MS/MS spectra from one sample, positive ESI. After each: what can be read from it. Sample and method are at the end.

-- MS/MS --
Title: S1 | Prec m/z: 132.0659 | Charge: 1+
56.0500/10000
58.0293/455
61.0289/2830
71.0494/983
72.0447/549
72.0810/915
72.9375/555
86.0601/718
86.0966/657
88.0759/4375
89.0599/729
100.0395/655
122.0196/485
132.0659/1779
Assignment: Likely formula C5H9NO3 ([M+H]+, ion C5H10NO3+). Estimated probability 0.87. Observed at 35 s.
Structure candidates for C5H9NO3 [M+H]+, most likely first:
  4-methoxy-4-methyl-1,3-oxazolidin-2-one, COC1(C)COC(=O)N1 (4%)
  4-methoxy-5-methyl-1,3-oxazolidin-2-one, COC1NC(=O)OC1C (3%)
  COC1OC(=O)NC1C (in silico) (3%)
  something else (90%)
Annotated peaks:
  m/z 132.0659 C5H10NO3+ precursor
  m/z 100.0395 C4H6NO2+ loss of CH4O
  m/z 89.0599 C4H9O2+ loss of HNCO
  m/z 88.0759 C4H10NO+ loss of CO2
  m/z 86.0601 C4H8NO+ loss of CH2O2
  m/z 72.0447 C3H6NO+ loss of C2H4O2
  m/z 71.0494 C4H7O+ loss of CH3NO2
  m/z 61.0289 C2H5O2+ loss of C3H5NO
  m/z 58.0293 C2H4NO+ loss of C3H6O2
  m/z 56.0500 C3H6N+ loss of C2H4O3

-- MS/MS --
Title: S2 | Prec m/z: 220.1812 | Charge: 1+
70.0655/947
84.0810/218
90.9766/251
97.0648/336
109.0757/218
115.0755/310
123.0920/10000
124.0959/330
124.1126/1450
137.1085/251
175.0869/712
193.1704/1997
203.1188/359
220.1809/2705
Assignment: Ion formula probably C13H22N3+. Estimated probability 0.81. Observed at 64 s.
Annotated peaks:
  m/z 220.1809 C13H22N3+ precursor
  m/z 193.1704 C12H21N2+ loss of HCN
  m/z 124.1126 C8H14N+ loss of C5H8N2
  m/z 70.0655 C4H8N+

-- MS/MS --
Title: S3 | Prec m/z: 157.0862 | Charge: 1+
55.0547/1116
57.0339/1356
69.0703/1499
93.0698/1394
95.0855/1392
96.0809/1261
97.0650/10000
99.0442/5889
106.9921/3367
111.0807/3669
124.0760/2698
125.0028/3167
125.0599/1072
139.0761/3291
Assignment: Composition C8H13O3+; not identified further. Estimated probability 1.00. Observed at 133 s.
Annotated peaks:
  m/z 139.0761 C8H11O2+ loss of H2O
  m/z 125.0599 C7H9O2+ loss of CH4O
  m/z 111.0807 C7H11O+ loss of CH2O2
  m/z 99.0442 C5H7O2+ loss of C3H6O
  m/z 97.0650 C6H9O+ loss of C2H4O2
  m/z 95.0855 C7H11+ loss of CH2O3
  m/z 93.0698 C7H9+ loss of CH2O2 + H2O
  m/z 69.0703 C5H9+ loss of C3H4O3
  m/z 57.0339 C3H5O+
  m/z 55.0547 C4H7+

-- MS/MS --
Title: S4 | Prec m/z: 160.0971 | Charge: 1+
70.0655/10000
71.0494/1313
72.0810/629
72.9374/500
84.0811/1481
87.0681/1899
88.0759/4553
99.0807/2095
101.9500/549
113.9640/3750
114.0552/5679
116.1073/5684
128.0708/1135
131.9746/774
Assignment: Likely formula C7H13NO3 ([M+H]+, ion C7H14NO3+). Estimated probability 0.91. Observed at 141 s.
Annotated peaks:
  m/z 128.0708 C6H10NO2+ loss of CH4O
  m/z 116.1073 C6H14NO+ loss of CO2
  m/z 114.0552 C5H8NO2+ loss of C2H6O
  m/z 99.0807 C6H11O+ loss of CH3NO2
  m/z 88.0759 C4H10NO+ loss of C3H4O2
  m/z 84.0811 C5H10N+ loss of C2H4O3
  m/z 72.0810 C4H10N+ loss of C3H4O3
  m/z 71.0494 C4H7O+ loss of C3H7NO2
  m/z 70.0655 C4H8N+ loss of C3H6O3

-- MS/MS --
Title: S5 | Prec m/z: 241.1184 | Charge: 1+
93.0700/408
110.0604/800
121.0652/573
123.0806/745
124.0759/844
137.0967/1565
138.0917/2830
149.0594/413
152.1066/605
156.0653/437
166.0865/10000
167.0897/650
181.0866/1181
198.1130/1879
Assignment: Likely formula C11H16N2O4 ([M+H]+, ion C11H17N2O4+). Estimated probability 0.95. Observed at 167 s.
Annotated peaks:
  m/z 198.1130 C10H16NO3+ loss of HNCO
  m/z 181.0866 C10H13O3+ loss of CH4N2O
  m/z 166.0865 C9H12NO2+ loss of C2H5NO2
  m/z 156.0653 C7H10NO3+ loss of C4H7NO
  m/z 152.1066 C9H14NO+ loss of C2H3NO3
  m/z 149.0594 C9H9O2+ loss of C2H8N2O2
  m/z 138.0917 C8H12NO+
  m/z 137.0967 C9H13O+
  m/z 124.0759 C7H10NO+
  m/z 121.0652 C8H9O+
  m/z 110.0604 C6H8NO+
  m/z 93.0700 C7H9+

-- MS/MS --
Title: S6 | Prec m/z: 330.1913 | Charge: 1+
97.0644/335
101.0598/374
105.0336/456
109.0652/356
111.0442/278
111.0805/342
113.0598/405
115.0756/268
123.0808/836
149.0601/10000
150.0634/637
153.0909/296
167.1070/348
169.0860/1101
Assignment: Likely formula C16H24O6 ([M+NH4]+, ion C16H28NO6+). Class: Benzene and substituted derivatives. Estimated probability 0.96. Observed at 203 s.
Structure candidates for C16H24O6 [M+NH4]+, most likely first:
  2-[2-[2-(2-methoxyethoxy)ethoxy]ethoxy]ethyl benzoate, COCCOCCOCCOCCOC(=O)c1ccccc1 (47%)
  something else (53%)
Annotated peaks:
  m/z 169.0860 C9H13O3+
  m/z 149.0601 C9H9O2+
  m/z 113.0598 C6H9O2+
  m/z 105.0336 C7H5O+

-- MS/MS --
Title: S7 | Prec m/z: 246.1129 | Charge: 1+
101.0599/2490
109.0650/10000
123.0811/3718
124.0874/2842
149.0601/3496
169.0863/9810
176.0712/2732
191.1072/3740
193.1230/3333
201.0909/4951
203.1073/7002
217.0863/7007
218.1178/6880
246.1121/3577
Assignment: Composition C14H16NO3+; not identified further. Estimated probability 0.99. Observed at 206 s.
Annotated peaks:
  m/z 246.1121 C14H16NO3+ precursor
  m/z 218.1178 C13H16NO2+ loss of CO
  m/z 217.0863 C13H13O3+ loss of CH3N
  m/z 203.1073 C13H15O2+ loss of HNCO
  m/z 201.0909 C13H13O2+ loss of CH3NO
  m/z 191.1072 C12H15O2+ loss of C2HNO
  m/z 176.0712 C10H10NO2+ loss of C4H6O
  m/z 169.0863 C9H13O3+ loss of C5H3N
  m/z 149.0601 C9H9O2+ loss of C5H7NO
  m/z 109.0650 C7H9O+
  m/z 101.0599 C5H9O2+

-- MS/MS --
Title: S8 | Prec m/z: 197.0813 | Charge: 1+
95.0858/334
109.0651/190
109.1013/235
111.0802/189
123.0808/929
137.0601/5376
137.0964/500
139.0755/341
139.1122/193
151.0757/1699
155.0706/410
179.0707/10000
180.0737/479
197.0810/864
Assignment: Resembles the [M+H]+ spectrum of 1H-2-benzopyran-1-one, 6,8-dihydroxy-3-methyl- (Cc1cc2cc(O)cc(O)c2c(=O)o1, m/z 193.0495); the precursor differs by +H4. (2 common, 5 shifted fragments) Ion C10H13O4+, neutral C10H12O4. The scaffold is a hypothesis. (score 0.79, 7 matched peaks). Observed at 212 s.
Annotated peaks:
  m/z 197.0810 C10H13O4+ precursor
  m/z 179.0707 C10H11O3+ loss of H2O
  m/z 155.0706 C8H11O3+ loss of C2H2O
  m/z 151.0757 C9H11O2+ loss of CH2O2
  m/z 137.0601 C8H9O2+ loss of C2H4O2
  m/z 111.0802 C7H11O+ loss of C3H2O3
  m/z 109.0651 C7H9O+ loss of C3H4O3

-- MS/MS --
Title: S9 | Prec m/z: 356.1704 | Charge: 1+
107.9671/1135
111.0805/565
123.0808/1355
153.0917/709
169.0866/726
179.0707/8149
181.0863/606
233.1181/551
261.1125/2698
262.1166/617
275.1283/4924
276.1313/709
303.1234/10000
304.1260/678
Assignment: Likely formula C17H22O7 ([M+NH4]+, ion C17H26NO7+). Estimated probability 0.96. Observed at 236 s.
Annotated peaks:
  m/z 303.1234 C17H19O5+ loss of 2 H2O + NH3
  m/z 275.1283 C16H19O4+ loss of CH7NO3
  m/z 261.1125 C15H17O4+ loss of C2H9NO3
  m/z 233.1181 C14H17O3+
  m/z 181.0863 C10H13O3+
  m/z 179.0707 C10H11O3+
  m/z 169.0866 C9H13O3+
  m/z 153.0917 C9H13O2+
  m/z 111.0805 C7H11O+

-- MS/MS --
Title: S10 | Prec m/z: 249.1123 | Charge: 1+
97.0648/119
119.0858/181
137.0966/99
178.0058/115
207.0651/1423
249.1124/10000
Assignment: Composition C14H17O4+; not identified further. Estimated probability 0.99. Observed at 246 s.
Annotated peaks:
  m/z 249.1124 C14H17O4+ precursor
  m/z 207.0651 C11H11O4+ loss of C3H6
  m/z 137.0966 C9H13O+
  m/z 119.0858 C9H11+
  m/z 97.0648 C6H9O+

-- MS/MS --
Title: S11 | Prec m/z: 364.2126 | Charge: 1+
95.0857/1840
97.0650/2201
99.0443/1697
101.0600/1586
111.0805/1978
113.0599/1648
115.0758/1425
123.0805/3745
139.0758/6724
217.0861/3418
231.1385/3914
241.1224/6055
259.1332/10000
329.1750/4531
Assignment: Likely formula C20H26O5 ([M+NH4]+, ion C20H30NO5+). Estimated probability 0.99. Observed at 251 s.
Annotated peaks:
  m/z 329.1750 C20H25O4+ loss of H2O + NH3
  m/z 259.1332 C16H19O3+
  m/z 231.1385 C15H19O2+
  m/z 217.0861 C13H13O3+
  m/z 139.0758 C8H11O2+
  m/z 115.0758 C6H11O2+
  m/z 113.0599 C6H9O2+
  m/z 111.0805 C7H11O+
  m/z 101.0600 C5H9O2+
  m/z 99.0443 C5H7O2+
  m/z 97.0650 C6H9O+
  m/z 95.0857 C7H11+

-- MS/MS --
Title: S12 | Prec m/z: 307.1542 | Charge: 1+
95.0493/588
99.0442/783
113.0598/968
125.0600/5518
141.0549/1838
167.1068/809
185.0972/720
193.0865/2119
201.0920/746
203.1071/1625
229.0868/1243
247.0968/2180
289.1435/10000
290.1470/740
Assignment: Likely formula C17H22O5 ([M+H]+, ion C17H23O5+). Estimated probability 0.91. Observed at 259 s.
Annotated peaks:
  m/z 289.1435 C17H21O4+ loss of H2O
  m/z 247.0968 C14H15O4+ loss of C3H8O
  m/z 229.0868 C14H13O3+ loss of C3H10O2
  m/z 203.1071 C13H15O2+
  m/z 201.0920 C13H13O2+
  m/z 193.0865 C11H13O3+
  m/z 185.0972 C13H13O+
  m/z 167.1068 C10H15O2+
  m/z 141.0549 C7H9O3+
  m/z 125.0600 C7H9O2+
  m/z 113.0598 C6H9O2+
  m/z 99.0442 C5H7O2+
  m/z 95.0493 C6H7O+

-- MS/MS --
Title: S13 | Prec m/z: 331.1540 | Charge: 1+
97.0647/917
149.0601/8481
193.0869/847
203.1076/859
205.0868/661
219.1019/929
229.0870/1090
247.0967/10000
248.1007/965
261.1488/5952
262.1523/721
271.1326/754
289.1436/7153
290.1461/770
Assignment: Composition C19H23O5+; not identified further. Estimated probability 0.99. Observed at 265 s.
Annotated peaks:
  m/z 289.1436 C17H21O4+ loss of C2H2O
  m/z 271.1326 C17H19O3+ loss of C2H4O2
  m/z 261.1488 C16H21O3+ loss of C3H2O2
  m/z 247.0967 C14H15O4+ loss of C5H8O
  m/z 229.0870 C14H13O3+
  m/z 219.1019 C13H15O3+
  m/z 205.0868 C12H13O3+
  m/z 203.1076 C13H15O2+
  m/z 193.0869 C11H13O3+
  m/z 149.0601 C9H9O2+
  m/z 97.0647 C6H9O+

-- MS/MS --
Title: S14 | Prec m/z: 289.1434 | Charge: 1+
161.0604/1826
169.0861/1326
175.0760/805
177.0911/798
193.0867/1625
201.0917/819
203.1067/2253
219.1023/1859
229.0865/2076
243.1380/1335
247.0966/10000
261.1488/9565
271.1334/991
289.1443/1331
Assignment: Composition C17H21O4+; not identified further. Estimated probability 1.00. Observed at 265 s.
Annotated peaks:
  m/z 289.1443 C17H21O4+ precursor
  m/z 271.1334 C17H19O3+ loss of H2O
  m/z 261.1488 C16H21O3+ loss of CO
  m/z 247.0966 C14H15O4+ loss of C3H6
  m/z 243.1380 C16H19O2+ loss of CH2O2
  m/z 229.0865 C14H13O3+ loss of C3H8O
  m/z 219.1023 C13H15O3+ loss of C4H6O
  m/z 203.1067 C13H15O2+ loss of C4H6O2
  m/z 201.0917 C13H13O2+ loss of C4H8O2
  m/z 193.0867 C11H13O3+ loss of C6H8O
  m/z 177.0911 C11H13O2+
  m/z 175.0760 C11H11O2+
  m/z 169.0861 C9H13O3+
  m/z 161.0604 C10H9O2+

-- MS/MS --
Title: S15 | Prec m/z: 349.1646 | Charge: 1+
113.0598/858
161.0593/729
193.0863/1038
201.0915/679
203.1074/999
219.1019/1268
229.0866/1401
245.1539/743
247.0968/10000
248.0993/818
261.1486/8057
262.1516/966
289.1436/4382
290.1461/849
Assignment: Likely formula C19H24O6 ([M+H]+, ion C19H25O6+). Estimated probability 0.97. Observed at 265 s.
Annotated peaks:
  m/z 289.1436 C17H21O4+ loss of C2H4O2
  m/z 261.1486 C16H21O3+ loss of C3H4O3
  m/z 247.0968 C14H15O4+
  m/z 245.1539 C16H21O2+
  m/z 229.0866 C14H13O3+
  m/z 219.1019 C13H15O3+
  m/z 203.1074 C13H15O2+
  m/z 201.0915 C13H13O2+
  m/z 193.0863 C11H13O3+
  m/z 161.0593 C10H9O2+
  m/z 113.0598 C6H9O2+

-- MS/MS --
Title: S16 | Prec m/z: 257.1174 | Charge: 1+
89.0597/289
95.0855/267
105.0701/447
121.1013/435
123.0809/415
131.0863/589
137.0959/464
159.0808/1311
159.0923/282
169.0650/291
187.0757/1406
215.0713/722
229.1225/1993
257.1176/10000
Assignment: Composition C16H17O3+; not identified further. Estimated probability 0.99. Observed at 282 s.
Annotated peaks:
  m/z 257.1176 C16H17O3+ precursor
  m/z 229.1225 C15H17O2+ loss of CO
  m/z 215.0713 C13H11O3+ loss of C3H6
  m/z 187.0757 C12H11O2+ loss of C4H6O
  m/z 169.0650 C12H9O+ loss of C4H8O2
  m/z 159.0808 C11H11O+ loss of C5H6O2
  m/z 137.0959 C9H13O+
  m/z 131.0863 C10H11+
  m/z 121.1013 C9H13+
  m/z 105.0701 C8H9+
  m/z 95.0855 C7H11+

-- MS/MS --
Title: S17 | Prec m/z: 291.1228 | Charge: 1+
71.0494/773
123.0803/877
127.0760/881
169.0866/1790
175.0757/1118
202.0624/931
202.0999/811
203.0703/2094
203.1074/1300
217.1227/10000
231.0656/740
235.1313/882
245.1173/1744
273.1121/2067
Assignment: Composition C16H19O5+; not identified further. Estimated probability 1.00. Observed at 286 s.
Annotated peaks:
  m/z 273.1121 C16H17O4+ loss of H2O
  m/z 245.1173 C15H17O3+ loss of CH2O2
  m/z 231.0656 C13H11O4+ loss of C3H8O
  m/z 217.1227 C14H17O2+ loss of C2H2O3
  m/z 203.1074 C13H15O2+ loss of C3H4O3
  m/z 203.0703 C12H11O3+ loss of C4H8O2
  m/z 175.0757 C11H11O2+
  m/z 169.0866 C9H13O3+
  m/z 127.0760 C7H11O2+
  m/z 71.0494 C4H7O+

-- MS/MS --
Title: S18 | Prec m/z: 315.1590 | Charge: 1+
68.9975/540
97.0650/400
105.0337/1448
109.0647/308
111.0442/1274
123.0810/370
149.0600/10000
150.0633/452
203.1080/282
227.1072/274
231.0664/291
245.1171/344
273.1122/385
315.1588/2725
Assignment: Composition C19H23O4+; not identified further. Estimated probability 0.93. Observed at 287 s.
Annotated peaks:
  m/z 315.1588 C19H23O4+ precursor
  m/z 149.0600 C9H9O2+
  m/z 111.0442 C6H7O2+
  m/z 105.0337 C7H5O+
  m/z 97.0650 C6H9O+
  m/z 68.9975 C3HO2+

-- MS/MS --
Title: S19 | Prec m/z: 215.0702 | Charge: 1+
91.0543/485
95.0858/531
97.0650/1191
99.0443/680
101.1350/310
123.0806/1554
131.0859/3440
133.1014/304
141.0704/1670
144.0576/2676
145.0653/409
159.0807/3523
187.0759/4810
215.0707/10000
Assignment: Composition C13H11O3+; not identified further. Estimated probability 1.00. Observed at 288 s.
Annotated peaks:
  m/z 215.0707 C13H11O3+ precursor
  m/z 187.0759 C12H11O2+ loss of CO
  m/z 159.0807 C11H11O+ loss of C2O2
  m/z 145.0653 C10H9O+ loss of C3H2O2
  m/z 144.0576 C10H8O+•
  m/z 141.0704 C11H9+ loss of C2H2O3
  m/z 131.0859 C10H11+ loss of C3O3
  m/z 99.0443 C5H7O2+
  m/z 91.0543 C7H7+

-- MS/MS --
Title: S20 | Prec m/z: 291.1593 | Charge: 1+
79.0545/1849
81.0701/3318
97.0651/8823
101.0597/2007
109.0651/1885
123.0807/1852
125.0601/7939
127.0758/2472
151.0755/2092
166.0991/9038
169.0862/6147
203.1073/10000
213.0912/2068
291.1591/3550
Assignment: Likely formula C17H22O4 ([M+H]+, ion C17H23O4+). Estimated probability 0.90. Observed at 289 s.
Annotated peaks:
  m/z 291.1591 C17H23O4+ precursor
  m/z 213.0912 C14H13O2+ loss of C3H10O2
  m/z 203.1073 C13H15O2+ loss of C4H8O2
  m/z 169.0862 C9H13O3+
  m/z 166.0991 C10H14O2+•
  m/z 151.0755 C9H11O2+
  m/z 127.0758 C7H11O2+
  m/z 125.0601 C7H9O2+
  m/z 109.0651 C7H9O+
  m/z 101.0597 C5H9O2+
  m/z 97.0651 C6H9O+
  m/z 81.0701 C6H9+
  m/z 79.0545 C6H7+

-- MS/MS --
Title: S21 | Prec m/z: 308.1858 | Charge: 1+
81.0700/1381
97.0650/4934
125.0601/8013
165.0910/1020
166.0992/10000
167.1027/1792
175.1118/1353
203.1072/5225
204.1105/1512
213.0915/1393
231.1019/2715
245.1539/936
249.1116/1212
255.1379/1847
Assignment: Likely formula C17H22O4 ([M+NH4]+, ion C17H26NO4+). Estimated probability 0.98. Observed at 290 s.
Annotated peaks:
  m/z 255.1379 C17H19O2+ loss of 2 H2O + NH3
  m/z 245.1539 C16H21O2+ loss of CH5NO2
  m/z 231.1019 C14H15O3+ loss of C3H11NO
  m/z 213.0915 C14H13O2+ loss of C3H13NO2
  m/z 203.1072 C13H15O2+
  m/z 175.1118 C12H15O+
  m/z 166.0992 C10H14O2+•
  m/z 165.0910 C10H13O2+
  m/z 125.0601 C7H9O2+
  m/z 97.0650 C6H9O+
  m/z 81.0700 C6H9+

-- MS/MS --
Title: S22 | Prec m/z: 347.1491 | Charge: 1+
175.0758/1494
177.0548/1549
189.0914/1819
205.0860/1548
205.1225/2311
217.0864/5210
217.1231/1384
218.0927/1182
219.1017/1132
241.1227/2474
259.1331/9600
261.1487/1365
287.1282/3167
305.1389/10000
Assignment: Composition C19H23O6+; not identified further. Estimated probability 1.00. Observed at 297 s.
Annotated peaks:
  m/z 305.1389 C17H21O5+ loss of C2H2O
  m/z 287.1282 C17H19O4+ loss of C2H4O2
  m/z 261.1487 C16H21O3+ loss of C3H2O3
  m/z 259.1331 C16H19O3+ loss of C3H4O3
  m/z 241.1227 C16H17O2+
  m/z 219.1017 C13H15O3+
  m/z 217.1231 C14H17O2+
  m/z 217.0864 C13H13O3+
  m/z 205.1225 C13H17O2+
  m/z 205.0860 C12H13O3+
  m/z 189.0914 C12H13O2+
  m/z 177.0548 C10H9O3+
  m/z 175.0758 C11H11O2+

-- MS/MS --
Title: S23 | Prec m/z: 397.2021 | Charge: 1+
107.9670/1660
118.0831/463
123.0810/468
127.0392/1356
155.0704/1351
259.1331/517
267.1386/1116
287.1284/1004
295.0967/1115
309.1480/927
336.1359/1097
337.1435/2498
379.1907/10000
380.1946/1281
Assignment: Ion formula probably C24H29O5+. Estimated probability 0.77. Observed at 297 s.
Annotated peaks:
  m/z 379.1907 C24H27O4+ loss of H2O
  m/z 337.1435 C21H21O4+ loss of C3H8O
  m/z 336.1359 C21H20O4+•
  m/z 295.0967 C18H15O4+
  m/z 287.1284 C17H19O4+
  m/z 267.1386 C18H19O2+
  m/z 259.1331 C16H19O3+
  m/z 155.0704 C8H11O3+
  m/z 127.0392 C6H7O3+

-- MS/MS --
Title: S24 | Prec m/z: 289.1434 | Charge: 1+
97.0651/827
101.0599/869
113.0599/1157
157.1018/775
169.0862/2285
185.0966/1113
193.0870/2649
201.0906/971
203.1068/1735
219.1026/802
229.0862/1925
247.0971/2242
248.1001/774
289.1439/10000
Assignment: Composition C17H21O4+; not identified further. Estimated probability 0.99. Observed at 301 s.
Annotated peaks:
  m/z 289.1439 C17H21O4+ precursor
  m/z 247.0971 C14H15O4+ loss of C3H6
  m/z 229.0862 C14H13O3+ loss of C3H8O
  m/z 219.1026 C13H15O3+ loss of C4H6O
  m/z 203.1068 C13H15O2+ loss of C4H6O2
  m/z 201.0906 C13H13O2+ loss of C4H8O2
  m/z 193.0870 C11H13O3+ loss of C6H8O
  m/z 185.0966 C13H13O+
  m/z 169.0862 C9H13O3+
  m/z 157.1018 C12H13+
  m/z 113.0599 C6H9O2+
  m/z 101.0599 C5H9O2+
  m/z 97.0651 C6H9O+

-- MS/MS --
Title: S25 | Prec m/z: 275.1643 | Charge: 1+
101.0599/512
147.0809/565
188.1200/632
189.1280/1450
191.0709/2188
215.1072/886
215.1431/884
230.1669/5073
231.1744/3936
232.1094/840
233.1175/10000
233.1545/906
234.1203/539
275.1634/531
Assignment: Composition C17H23O3+; not identified further. Estimated probability 0.93. Observed at 317 s.
Annotated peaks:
  m/z 275.1634 C17H23O3+ precursor
  m/z 233.1545 C15H21O2+ loss of C2H2O
  m/z 233.1175 C14H17O3+ loss of C3H6
  m/z 231.1744 C16H23O+ loss of CO2
  m/z 230.1669 C16H22O+•
  m/z 215.1431 C15H19O+ loss of C2H4O2
  m/z 215.1072 C14H15O2+ loss of C3H8O
  m/z 191.0709 C11H11O3+ loss of C6H12
  m/z 189.1280 C13H17O+ loss of C4H6O2
  m/z 147.0809 C10H11O+
  m/z 101.0599 C5H9O2+

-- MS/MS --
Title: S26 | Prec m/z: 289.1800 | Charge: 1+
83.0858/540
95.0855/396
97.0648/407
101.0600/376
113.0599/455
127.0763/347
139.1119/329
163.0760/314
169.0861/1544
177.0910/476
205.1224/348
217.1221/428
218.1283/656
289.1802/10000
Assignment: Composition C18H25O3+; not identified further. Estimated probability 0.95. Observed at 318 s.
Annotated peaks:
  m/z 289.1802 C18H25O3+ precursor
  m/z 217.1221 C14H17O2+ loss of C4H8O
  m/z 205.1224 C13H17O2+ loss of C5H8O
  m/z 177.0910 C11H13O2+
  m/z 169.0861 C9H13O3+
  m/z 163.0760 C10H11O2+
  m/z 139.1119 C9H15O+
  m/z 127.0763 C7H11O2+
  m/z 113.0599 C6H9O2+
  m/z 101.0600 C5H9O2+
  m/z 97.0648 C6H9O+
  m/z 95.0855 C7H11+
  m/z 83.0858 C6H11+

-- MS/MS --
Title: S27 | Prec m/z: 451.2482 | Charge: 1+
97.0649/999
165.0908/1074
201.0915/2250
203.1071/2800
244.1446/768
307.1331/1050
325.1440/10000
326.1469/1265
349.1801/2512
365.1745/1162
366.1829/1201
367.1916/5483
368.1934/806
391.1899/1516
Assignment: Level 4: C28H35O5+. Observed at 318 s.
Annotated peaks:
  m/z 391.1899 C25H27O4+ loss of C3H8O
  m/z 367.1916 C23H27O4+ loss of C5H8O
  m/z 366.1829 C23H26O4+•
  m/z 365.1745 C23H25O4+ loss of C5H10O
  m/z 349.1801 C23H25O3+
  m/z 325.1440 C20H21O4+
  m/z 307.1331 C20H19O3+
  m/z 203.1071 C13H15O2+
  m/z 201.0915 C13H13O2+
  m/z 165.0908 C10H13O2+
  m/z 97.0649 C6H9O+

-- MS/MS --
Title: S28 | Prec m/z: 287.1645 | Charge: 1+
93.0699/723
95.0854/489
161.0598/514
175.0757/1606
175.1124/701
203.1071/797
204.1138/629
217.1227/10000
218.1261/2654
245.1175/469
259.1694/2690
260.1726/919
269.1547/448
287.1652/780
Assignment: Composition C18H23O3+; not identified further. Estimated probability 0.99. Observed at 319 s.
Annotated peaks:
  m/z 287.1652 C18H23O3+ precursor
  m/z 269.1547 C18H21O2+ loss of H2O
  m/z 259.1694 C17H23O2+ loss of CO
  m/z 245.1175 C15H17O3+ loss of C3H6
  m/z 217.1227 C14H17O2+ loss of C4H6O
  m/z 203.1071 C13H15O2+ loss of C5H8O
  m/z 175.1124 C12H15O+
  m/z 175.0757 C11H11O2+
  m/z 161.0598 C10H9O2+
  m/z 95.0854 C7H11+
  m/z 93.0699 C7H9+

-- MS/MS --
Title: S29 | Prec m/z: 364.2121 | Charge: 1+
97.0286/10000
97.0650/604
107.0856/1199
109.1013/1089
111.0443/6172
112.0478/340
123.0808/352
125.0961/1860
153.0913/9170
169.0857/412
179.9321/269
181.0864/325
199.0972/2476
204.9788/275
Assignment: Ion formula probably C20H30NO5+. Estimated probability 0.89. Observed at 330 s.
Annotated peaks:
  m/z 199.0972 C10H15O4+
  m/z 169.0857 C9H13O3+
  m/z 153.0913 C9H13O2+
  m/z 125.0961 C8H13O+
  m/z 111.0443 C6H7O2+
  m/z 109.1013 C8H13+
  m/z 107.0856 C8H11+
  m/z 97.0650 C6H9O+
  m/z 97.0286 C5H5O2+

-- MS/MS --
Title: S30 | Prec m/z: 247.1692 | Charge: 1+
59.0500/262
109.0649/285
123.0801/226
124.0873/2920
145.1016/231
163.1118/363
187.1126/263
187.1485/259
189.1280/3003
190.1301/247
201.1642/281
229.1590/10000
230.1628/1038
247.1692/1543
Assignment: The ion is best explained as C16H23O2+. Observed at 330 s.
Annotated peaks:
  m/z 247.1692 C16H23O2+ precursor
  m/z 229.1590 C16H21O+ loss of H2O
  m/z 189.1280 C13H17O+ loss of C3H6O

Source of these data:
Species: Homo sapiens
Instrument: Q Exactive
Preparation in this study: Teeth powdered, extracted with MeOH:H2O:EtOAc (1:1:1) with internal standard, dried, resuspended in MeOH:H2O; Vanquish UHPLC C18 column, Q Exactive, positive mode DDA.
Treatment: peroxymonosulfate bleaching
Method: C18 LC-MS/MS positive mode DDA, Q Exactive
Material: tooth crown (enamel and dentin)
Dataset: phase 3 300 human teeth samples
Repository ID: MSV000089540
